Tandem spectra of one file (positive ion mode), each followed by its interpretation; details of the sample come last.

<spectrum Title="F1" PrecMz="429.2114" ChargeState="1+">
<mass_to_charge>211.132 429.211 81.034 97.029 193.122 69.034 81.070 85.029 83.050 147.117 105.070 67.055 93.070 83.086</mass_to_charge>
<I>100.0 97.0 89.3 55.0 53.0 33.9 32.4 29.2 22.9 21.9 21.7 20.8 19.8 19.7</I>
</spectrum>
Ion formula C21H33O9+; adduct and structure open. Estimated probability 0.99. Collision energy 27.5.
Peak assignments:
429.211 = precursor
211.132 = C12H19O3+
193.122 = C12H17O2+
147.117 = C11H15+
105.070 = C8H9+
97.029 = C5H5O2+
93.070 = C7H9+
85.029 = C4H5O2+
83.086 = C6H11+
83.050 = C5H7O+
81.070 = C6H9+
81.034 = C5H5O+
69.034 = C4H5O+
67.055 = C5H7+

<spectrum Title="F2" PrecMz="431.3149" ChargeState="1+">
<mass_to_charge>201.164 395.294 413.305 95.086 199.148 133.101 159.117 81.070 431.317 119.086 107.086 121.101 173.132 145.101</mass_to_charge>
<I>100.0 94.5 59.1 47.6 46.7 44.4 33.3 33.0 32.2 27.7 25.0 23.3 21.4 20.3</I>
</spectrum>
Ion formula C27H43O4+; adduct and structure open. Estimated probability 0.99. Collision energy 27.5.
Peak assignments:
431.317 = precursor
413.305 = C27H41O3+ (H2O lost)
395.294 = C27H39O2+ (2 H2O lost)
201.164 = C15H21+
199.148 = C15H19+
173.132 = C13H17+
159.117 = C12H15+
145.101 = C11H13+
133.101 = C10H13+
121.101 = C9H13+
119.086 = C9H11+
107.086 = C8H11+
95.086 = C7H11+
81.070 = C6H9+
Possible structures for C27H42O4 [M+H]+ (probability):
Eichlerialactone, C=C(C)C1CCC2(C)C(CCC3C(C4(C)CCC(=O)O4)CCC32C)C1(C)CCC(=O)O 5%
CC=C1C(=O)C2(C)C(CCC3(C)C(C(C)CCC(=O)O)CCC32)C2(C)CCC(O)CC12 4%
CC1(C2CCC3(C)C2CCC2C45CCC(O)(OC4)C(C)(C)C5CCC23C)CCC(=O)O1 3%
something else 88%

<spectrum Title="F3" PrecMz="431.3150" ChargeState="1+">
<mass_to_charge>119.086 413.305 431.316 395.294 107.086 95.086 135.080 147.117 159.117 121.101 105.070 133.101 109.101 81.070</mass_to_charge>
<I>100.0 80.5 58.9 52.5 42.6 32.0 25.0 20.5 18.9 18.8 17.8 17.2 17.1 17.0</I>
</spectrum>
Ion formula C27H43O4+; adduct and structure open. Likely class: Steroids and steroid derivatives. Estimated probability 1.00. Collision energy 27.5.
Peak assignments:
431.316 = precursor
413.305 = C27H41O3+ (H2O lost)
395.294 = C27H39O2+ (2 H2O lost)
159.117 = C12H15+
147.117 = C11H15+
135.080 = C9H11O+
133.101 = C10H13+
121.101 = C9H13+
119.086 = C9H11+
109.101 = C8H13+
107.086 = C8H11+
105.070 = C8H9+
95.086 = C7H11+
81.070 = C6H9+

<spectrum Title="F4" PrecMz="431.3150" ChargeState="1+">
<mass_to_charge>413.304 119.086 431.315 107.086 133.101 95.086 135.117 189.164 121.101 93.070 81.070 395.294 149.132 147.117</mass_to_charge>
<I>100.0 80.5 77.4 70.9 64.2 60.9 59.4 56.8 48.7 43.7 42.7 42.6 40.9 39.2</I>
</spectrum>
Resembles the [M+H-H2O]+ spectrum of Deoxycholic acid (CC(CCC(=O)O)C1CCC2C3CCC4CC(O)CCC4(C)C3CC(O)C12C, m/z 375.2894); the precursor differs by +C3H4O. 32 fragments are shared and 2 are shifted. That gives C27H43O4+. The formula is firmer than the structure. Collision energy 27.5.
Peak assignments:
431.315 = precursor
413.304 = C27H41O3+ (H2O lost)
395.294 = C27H39O2+ (2 H2O lost)
189.164 = C14H21+
149.132 = C11H17+
147.117 = C11H15+
135.117 = C10H15+
133.101 = C10H13+
121.101 = C9H13+
119.086 = C9H11+
107.086 = C8H11+
95.086 = C7H11+
93.070 = C7H9+
81.070 = C6H9+

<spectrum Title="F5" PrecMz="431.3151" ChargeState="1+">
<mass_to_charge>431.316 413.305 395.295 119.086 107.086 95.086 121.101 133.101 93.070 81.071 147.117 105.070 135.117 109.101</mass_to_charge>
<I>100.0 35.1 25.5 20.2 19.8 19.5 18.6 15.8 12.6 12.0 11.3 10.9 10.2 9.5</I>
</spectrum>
Ion formula C27H43O4+; adduct and structure open. Estimated probability 1.00. Collision energy 27.5.
Peak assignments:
431.316 = precursor
413.305 = C27H41O3+ (H2O lost)
395.295 = C27H39O2+ (2 H2O lost)
147.117 = C11H15+
135.117 = C10H15+
133.101 = C10H13+
121.101 = C9H13+
119.086 = C9H11+
109.101 = C8H13+
107.086 = C8H11+
105.070 = C8H9+
95.086 = C7H11+
93.070 = C7H9+
81.071 = C6H9+

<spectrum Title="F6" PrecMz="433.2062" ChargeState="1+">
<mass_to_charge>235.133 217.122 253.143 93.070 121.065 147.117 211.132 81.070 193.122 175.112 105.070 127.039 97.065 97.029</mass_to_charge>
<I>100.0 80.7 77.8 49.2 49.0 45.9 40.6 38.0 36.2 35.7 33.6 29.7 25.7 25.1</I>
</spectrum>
C20H33O10+; most likely C20H32O10 as [M+H]+. No structure assigned. Estimated probability 0.87. Collision energy 27.5.
Peak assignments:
253.143 = C14H21O4+
235.133 = C14H19O3+
217.122 = C14H17O2+
211.132 = C12H19O3+
193.122 = C12H17O2+
175.112 = C12H15O+
147.117 = C11H15+
127.039 = C6H7O3+
121.065 = C8H9O+
105.070 = C8H9+
97.065 = C6H9O+
97.029 = C5H5O2+
93.070 = C7H9+
81.070 = C6H9+

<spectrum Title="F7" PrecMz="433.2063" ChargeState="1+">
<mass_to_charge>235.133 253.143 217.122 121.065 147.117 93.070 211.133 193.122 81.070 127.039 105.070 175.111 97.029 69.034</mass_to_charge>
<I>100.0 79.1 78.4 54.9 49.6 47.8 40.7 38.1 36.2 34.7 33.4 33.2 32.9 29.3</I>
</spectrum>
C20H33O10+; most likely C20H32O10 as [M+H]+. No structure assigned. Estimated probability 0.87. Collision energy 27.5.
Peak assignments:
253.143 = C14H21O4+
235.133 = C14H19O3+
217.122 = C14H17O2+
211.133 = C12H19O3+
193.122 = C12H17O2+
175.111 = C12H15O+
147.117 = C11H15+
127.039 = C6H7O3+
121.065 = C8H9O+
105.070 = C8H9+
97.029 = C5H5O2+
93.070 = C7H9+
81.070 = C6H9+
69.034 = C4H5O+

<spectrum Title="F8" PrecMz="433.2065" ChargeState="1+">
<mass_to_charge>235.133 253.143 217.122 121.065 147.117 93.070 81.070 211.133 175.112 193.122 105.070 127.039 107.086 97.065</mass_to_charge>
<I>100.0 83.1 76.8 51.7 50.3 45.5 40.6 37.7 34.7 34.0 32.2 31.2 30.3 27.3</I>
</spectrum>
C20H33O10+; most likely C20H32O10 as [M+H]+. No structure assigned. Estimated probability 0.87. Collision energy 27.5.
Peak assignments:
253.143 = C14H21O4+
235.133 = C14H19O3+
217.122 = C14H17O2+
211.133 = C12H19O3+
193.122 = C12H17O2+
175.112 = C12H15O+
147.117 = C11H15+
127.039 = C6H7O3+
121.065 = C8H9O+
107.086 = C8H11+
105.070 = C8H9+
97.065 = C6H9O+
93.070 = C7H9+
81.070 = C6H9+

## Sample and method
Species named by the depositors: Quercus aliena var. acutiserrata
MS platform: Q Exactive
Study: Reference metabolome of Quercus aliena var. acutiserrata, several tissues, redundant spectra removed
